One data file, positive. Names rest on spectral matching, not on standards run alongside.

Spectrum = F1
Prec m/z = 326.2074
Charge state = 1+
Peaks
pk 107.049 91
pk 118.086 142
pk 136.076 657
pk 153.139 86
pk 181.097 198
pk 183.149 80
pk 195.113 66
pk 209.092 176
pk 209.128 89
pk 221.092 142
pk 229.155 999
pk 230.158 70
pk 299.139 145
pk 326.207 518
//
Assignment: Ion C16H28N3O4+, likely [M+H]+ of C16H27N3O4; structure open. It comes off at 1.7 min.
Peak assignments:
  107.049 C7H7O+
  118.086 C5H12NO2+
  136.076 C8H10NO+ (C8H18N2O3 lost)
  153.139 C9H17N2+ (C7H11NO4 lost)
  181.097 C9H13N2O2+ (C7H15NO2 lost)
  183.149 C10H19N2O+ (C6H9NO3 lost)
  195.113 C10H15N2O2+ (C6H13NO2 lost)
  209.092 C10H13N2O3+ (C6H15NO lost)
  209.128 C11H17N2O2+ (C5H11NO2 lost)
  229.155 C11H21N2O3+ (C5H7NO lost)
  326.207 C16H28N3O4+ precursor

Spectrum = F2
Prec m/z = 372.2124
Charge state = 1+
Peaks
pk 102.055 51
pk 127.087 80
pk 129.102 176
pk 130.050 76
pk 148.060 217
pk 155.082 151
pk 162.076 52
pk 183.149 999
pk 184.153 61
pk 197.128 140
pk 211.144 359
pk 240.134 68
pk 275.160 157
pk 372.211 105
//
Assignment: Ion C17H30N3O6+, likely [M+H]+ of C17H29N3O6; structure open. It comes off at 1.8 min.
Peak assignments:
  102.055 C4H8NO2+
  127.087 C6H11N2O+
  129.102 C6H13N2O+
  130.050 C5H8NO3+
  148.060 C5H10NO4+
  155.082 C7H11N2O2+
  162.076 C6H12NO4+
  183.149 C10H19N2O+ (C7H11NO5 lost)
  197.128 C10H17N2O2+ (C7H13NO4 lost)
  211.144 C11H19N2O2+ (C6H11NO4 lost)
  240.134 C11H18N3O3+ (C6H12O3 lost)
  275.160 C12H23N2O5+ (C5H7NO lost)
  372.211 C17H30N3O6+ precursor

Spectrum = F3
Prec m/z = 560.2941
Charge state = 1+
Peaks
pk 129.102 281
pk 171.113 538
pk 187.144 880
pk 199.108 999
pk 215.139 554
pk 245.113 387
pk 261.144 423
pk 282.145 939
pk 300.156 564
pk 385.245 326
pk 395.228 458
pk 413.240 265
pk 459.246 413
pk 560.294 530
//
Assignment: Ion C24H42N5O10+, likely [M+H]+ of C24H41N5O10; structure open. Class: Polypeptides. It comes off at 1.8 min.
Peak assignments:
  129.102 C6H13N2O+
  171.113 C8H15N2O2+
  187.144 C9H19N2O2+
  199.108 C9H15N2O3+
  215.139 C10H19N2O3+
  245.113 C10H17N2O5+
  261.144 C11H21N2O5+
  282.145 C13H20N3O4+
  300.156 C13H22N3O5+
  459.246 C20H35N4O8+ (C4H7NO2 lost)
  560.294 C24H42N5O10+ precursor

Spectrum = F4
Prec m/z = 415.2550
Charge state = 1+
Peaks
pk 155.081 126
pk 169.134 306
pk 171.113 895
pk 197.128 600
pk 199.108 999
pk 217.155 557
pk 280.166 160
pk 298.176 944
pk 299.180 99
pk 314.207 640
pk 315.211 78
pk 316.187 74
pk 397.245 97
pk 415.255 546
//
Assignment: Ion C19H35N4O6+, likely [M+H]+ of C19H34N4O6; structure open. Class: Polypeptides. It comes off at 1.8 min.
Peak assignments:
  155.081 C7H11N2O2+
  169.134 C9H17N2O+
  171.113 C8H15N2O2+
  197.128 C10H17N2O2+
  199.108 C9H15N2O3+
  217.155 C10H21N2O3+ (C9H14N2O3 lost)
  280.166 C14H22N3O3+ (C5H13NO3 lost)
  298.176 C14H24N3O4+ (C5H11NO2 lost)
  314.207 C15H28N3O4+ (C4H7NO2 lost)
  316.187 C14H26N3O5+ (C5H9NO lost)
  397.245 C19H33N4O5+ (H2O lost)
  415.255 C19H35N4O6+ precursor
Structure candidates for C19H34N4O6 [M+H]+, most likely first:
  CC(C)C(NC(=O)C(NC(=O)C1CCCN1C(=O)C(N)C(C)O)C(C)C)C(=O)O (in silico) 0.18
  none of these 0.82

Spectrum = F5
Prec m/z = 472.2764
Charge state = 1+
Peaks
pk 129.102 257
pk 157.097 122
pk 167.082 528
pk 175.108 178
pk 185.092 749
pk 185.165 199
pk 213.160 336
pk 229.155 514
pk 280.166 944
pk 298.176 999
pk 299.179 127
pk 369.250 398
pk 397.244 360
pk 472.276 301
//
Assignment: Ion C21H38N5O7+, likely [M+H]+ of C21H37N5O7; structure open. It comes off at 1.8 min.
Peak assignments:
  129.102 C6H13N2O+
  157.097 C7H13N2O2+
  167.082 C8H11N2O2+
  175.108 C7H15N2O3+
  185.092 C8H13N2O3+
  185.165 C10H21N2O+
  213.160 C11H21N2O2+
  229.155 C11H21N2O3+
  280.166 C14H22N3O3+ (C7H16N2O4 lost)
  298.176 C14H24N3O4+ (C7H14N2O3 lost)
  369.250 C18H33N4O4+ (C3H5NO3 lost)
  397.244 C19H33N4O5+ (C2H5NO2 lost)
  472.276 C21H38N5O7+ precursor

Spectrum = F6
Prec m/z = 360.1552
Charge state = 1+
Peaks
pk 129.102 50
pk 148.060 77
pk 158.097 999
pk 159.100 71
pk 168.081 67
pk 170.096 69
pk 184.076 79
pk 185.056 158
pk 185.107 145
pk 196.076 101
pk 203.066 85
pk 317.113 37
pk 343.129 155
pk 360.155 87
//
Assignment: Ion C18H22N3O5+, likely [M+H]+ of C18H21N3O5; structure open. It comes off at 1.8 min.
Peak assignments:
  129.102 C6H13N2O+
  148.060 C5H10NO4+
  158.097 C11H12N+
  168.081 C12H10N+ (C6H12N2O5 lost)
  170.096 C12H12N+ (C6H10N2O5 lost)
  184.076 C12H10NO+ (C6H12N2O4 lost)
  185.056 C7H9N2O4+ (C11H13NO lost)
  185.107 C12H13N2+ (C6H9NO5 lost)
  196.076 C13H10NO+ (C5H12N2O4 lost)
  203.066 C7H11N2O5+ (C11H11N lost)
  343.129 C18H19N2O5+ (NH3 lost)
  360.155 C18H22N3O5+ precursor
Structure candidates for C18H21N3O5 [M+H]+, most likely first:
  CC1NC(C(=O)NC(CCC(=O)O)C(=O)O)Cc2c1[nH]c1ccccc21 (in silico) 0.14
  none of these 0.86

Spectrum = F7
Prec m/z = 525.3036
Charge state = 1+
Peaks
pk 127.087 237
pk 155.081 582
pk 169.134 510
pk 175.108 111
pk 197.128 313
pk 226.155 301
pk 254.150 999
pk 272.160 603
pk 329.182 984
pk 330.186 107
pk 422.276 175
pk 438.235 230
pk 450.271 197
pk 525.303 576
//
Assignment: Ion C24H41N6O7+, likely [M+H]+ of C24H40N6O7; structure open. Class: Polypeptides. It comes off at 1.8 min.
Peak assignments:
  127.087 C6H11N2O+
  155.081 C7H11N2O2+
  169.134 C9H17N2O+
  175.108 C7H15N2O3+
  197.128 C10H17N2O2+
  226.155 C11H20N3O2+
  254.150 C12H20N3O3+
  272.160 C12H22N3O4+
  329.182 C14H25N4O5+ (C10H16N2O2 lost)
  422.276 C21H36N5O4+ (C3H5NO3 lost)
  438.235 C20H32N5O6+ (C4H9NO lost)
  450.271 C22H36N5O5+ (C2H5NO2 lost)
  525.303 C24H41N6O7+ precursor
Structure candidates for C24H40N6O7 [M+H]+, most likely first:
  CC(C)C(NC(=O)C1CCCN1)C(=O)NCC(=O)N1CCCC1C(=O)NC(C(=O)NCC(=O)O)C(C)C (in silico) 0.21
  none of these 0.79

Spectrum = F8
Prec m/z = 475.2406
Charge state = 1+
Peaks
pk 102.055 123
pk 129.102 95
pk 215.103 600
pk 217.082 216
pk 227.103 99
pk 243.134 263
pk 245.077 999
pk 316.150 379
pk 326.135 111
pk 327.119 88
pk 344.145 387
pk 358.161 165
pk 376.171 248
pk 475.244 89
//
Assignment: Ion C20H35N4O9+, likely [M+H]+ of C20H34N4O9; structure open. It comes off at 1.9 min.
Peak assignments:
  102.055 C4H8NO2+
  129.102 C6H13N2O+
  215.103 C9H15N2O4+
  217.082 C8H13N2O5+
  227.103 C10H15N2O4+
  243.134 C11H19N2O4+
  245.077 C9H13N2O6+
  316.150 C13H22N3O6+ (C7H13NO3 lost)
  326.135 C14H20N3O6+ (C6H15NO3 lost)
  327.119 C14H19N2O7+ (C6H16N2O2 lost)
  344.145 C14H22N3O7+ (C6H13NO2 lost)
  358.161 C15H24N3O7+ (C5H11NO2 lost)
  376.171 C15H26N3O8+ (C5H9NO lost)
  475.244 C20H35N4O9+ precursor

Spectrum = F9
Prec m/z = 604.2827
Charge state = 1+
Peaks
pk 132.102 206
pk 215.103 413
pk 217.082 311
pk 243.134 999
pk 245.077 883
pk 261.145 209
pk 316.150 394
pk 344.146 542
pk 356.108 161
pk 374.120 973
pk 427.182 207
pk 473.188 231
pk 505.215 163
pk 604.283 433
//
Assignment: Ion C25H42N5O12+, likely [M+H]+ of C25H41N5O12; structure open. It comes off at 2.0 min.
Peak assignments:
  132.102 C6H14NO2+
  215.103 C9H15N2O4+
  217.082 C8H13N2O5+
  243.134 C11H19N2O4+
  245.077 C9H13N2O6+
  261.145 C11H21N2O5+
  316.150 C13H22N3O6+
  344.146 C14H22N3O7+
  356.108 C14H18N3O8+
  374.120 C14H20N3O9+
  473.188 C19H29N4O10+ (C6H13NO2 lost)
  505.215 C20H33N4O11+ (C5H9NO lost)
  604.283 C25H42N5O12+ precursor

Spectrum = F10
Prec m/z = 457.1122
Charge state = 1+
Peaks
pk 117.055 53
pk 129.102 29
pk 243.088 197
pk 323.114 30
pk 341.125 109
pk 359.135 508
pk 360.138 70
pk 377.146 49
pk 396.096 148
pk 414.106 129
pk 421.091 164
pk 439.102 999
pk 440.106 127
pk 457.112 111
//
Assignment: Tentative: flavin mononucleotide (C17H21N4O9P, [M+H]+), c12cc(C)c(C)cc1nc1c(O)nc(=O)nc-1n2CC(O)C(O)C(O)COP(=O)(O)O, or a close isomer. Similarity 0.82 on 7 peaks. It comes off at 2.0 min.
Peak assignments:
  243.088 C12H11N4O2+
  359.135 C17H19N4O5+ (H3PO4 lost)
  396.096 C16H19N3O7P+ (CH3NO2 lost)
  421.091 C17H18N4O7P+ (2 H2O lost)
  439.102 C17H20N4O8P+ (H2O lost)
  457.112 C17H22N4O9P+ precursor

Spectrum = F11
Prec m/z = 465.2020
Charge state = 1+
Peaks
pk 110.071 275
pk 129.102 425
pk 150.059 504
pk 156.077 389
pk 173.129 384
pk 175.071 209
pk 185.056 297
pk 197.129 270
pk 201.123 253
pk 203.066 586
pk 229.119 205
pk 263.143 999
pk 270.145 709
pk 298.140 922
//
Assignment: Ion C18H33N4O8S+, likely [M+H]+ of C18H32N4O8S; structure open. Class: Polypeptides. It comes off at 2.1 min.
Peak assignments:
  110.071 C5H8N3+
  129.102 C6H13N2O+
  150.059 C5H12NO2S+
  156.077 C6H10N3O2+
  173.129 C8H17N2O2+
  175.071 C6H11N2O4+
  185.056 C7H9N2O4+
  197.129 C10H17N2O2+
  201.123 C9H17N2O3+
  203.066 C7H11N2O5+
  229.119 C10H17N2O4+
  263.143 C11H23N2O3S+
  270.145 C12H20N3O4+ (C6H13NO4S lost)
  298.140 C13H20N3O5+ (C5H13NO3S lost)

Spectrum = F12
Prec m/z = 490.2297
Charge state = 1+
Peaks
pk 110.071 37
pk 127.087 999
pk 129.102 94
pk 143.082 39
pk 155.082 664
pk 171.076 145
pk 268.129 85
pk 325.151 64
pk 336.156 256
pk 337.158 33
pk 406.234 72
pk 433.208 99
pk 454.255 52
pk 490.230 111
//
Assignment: Ion C23H32N5O7+, likely [M+H]+ of C23H31N5O7; structure open. Class: Polypeptides. It comes off at 2.1 min.
Peak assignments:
  127.087 C6H11N2O+
  129.102 C6H13N2O+
  155.082 C7H11N2O2+
  171.076 C7H11N2O3+
  268.129 C12H18N3O4+
  325.151 C14H21N4O5+ (C9H11NO2 lost)
  336.156 C16H22N3O5+ (C7H10N2O2 lost)
  406.234 C21H32N3O5+ (C2N2O2 lost)
  433.208 C21H29N4O6+ (C2H3NO lost)
  490.230 C23H32N5O7+ precursor
Structure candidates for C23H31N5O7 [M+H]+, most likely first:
  NCC(=O)N1CCCC1C(=O)N1CC(O)CC1C(=O)NCC(=O)NC(Cc1ccccc1)C(=O)O (in silico) 0.19
  none of these 0.81

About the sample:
Species: Pseudomonas sp. GV082
MS platform: Q Exactive
Sample metadata: extract: methanol-water (1:1); method: C18 reverse phase, positive mode, Q Exactive; medium: R2A; material: culture supernatant; strain: Pseudomonas sp. GV082
Title: Populus trees 153 microbial isolates
